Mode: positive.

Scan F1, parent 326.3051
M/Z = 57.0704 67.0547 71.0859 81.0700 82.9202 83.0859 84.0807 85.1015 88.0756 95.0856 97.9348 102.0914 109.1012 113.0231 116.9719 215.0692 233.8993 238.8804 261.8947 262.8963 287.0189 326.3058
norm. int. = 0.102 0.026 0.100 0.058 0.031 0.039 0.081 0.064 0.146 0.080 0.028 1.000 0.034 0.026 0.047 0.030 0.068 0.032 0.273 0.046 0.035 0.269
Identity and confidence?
Composition C20H40NO2+; not identified further. Estimated probability 1.00. Retention 6.7 min.
Fragment ions: 326.3058 = precursor; 102.0914 = C5H12NO+; 95.0856 = C7H11+; 88.0756 = C4H10NO+; 85.1015 = C6H13+; 84.0807 = C5H10N+; 81.0700 = C6H9+; 71.0859 = C5H11+; 57.0704 = C4H9+

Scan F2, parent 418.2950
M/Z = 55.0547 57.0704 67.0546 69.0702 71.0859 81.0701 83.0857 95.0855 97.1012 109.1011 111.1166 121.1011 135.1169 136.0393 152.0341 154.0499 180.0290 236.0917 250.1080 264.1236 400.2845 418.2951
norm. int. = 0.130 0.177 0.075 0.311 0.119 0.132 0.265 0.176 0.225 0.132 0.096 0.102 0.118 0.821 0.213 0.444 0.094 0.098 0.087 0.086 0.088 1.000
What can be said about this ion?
Composition C25H40NO4+; not identified further. Estimated probability 1.00. Retention 6.7 min.
Fragment ions: 418.2951 = precursor; 400.2845 = C25H38NO3+ (loss of H2O); 264.1236 = C14H18NO4+ (loss of C11H22); 250.1080 = C13H16NO4+ (loss of C12H24); 236.0917 = C12H14NO4+ (loss of C13H26); 180.0290 = C8H6NO4+; 154.0499 = C7H8NO3+; 152.0341 = C7H6NO3+; 136.0393 = C7H6NO2+; 135.1169 = C10H15+; 121.1011 = C9H13+; 111.1166 = C8H15+; 109.1011 = C8H13+; 97.1012 = C7H13+; 95.0855 = C7H11+; 83.0857 = C6H11+; 81.0701 = C6H9+; 71.0859 = C5H11+; 69.0702 = C5H9+; 67.0546 = C5H7+; 57.0704 = C4H9+; 55.0547 = C4H7+

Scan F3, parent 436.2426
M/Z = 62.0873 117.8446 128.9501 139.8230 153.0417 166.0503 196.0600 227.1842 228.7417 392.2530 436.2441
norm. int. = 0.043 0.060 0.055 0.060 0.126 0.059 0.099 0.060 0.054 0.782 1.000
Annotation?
No annotation. Retention 6.7 min.

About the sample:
Source: Homo sapiens
Instrument: Q Exactive
Treatment: Rox diet
Clinical group: rheumatoid arthritis
Time: day 0 of diet
Material: feces
Title: Pilot Data - Human Rheumatoid arthritis
MassIVE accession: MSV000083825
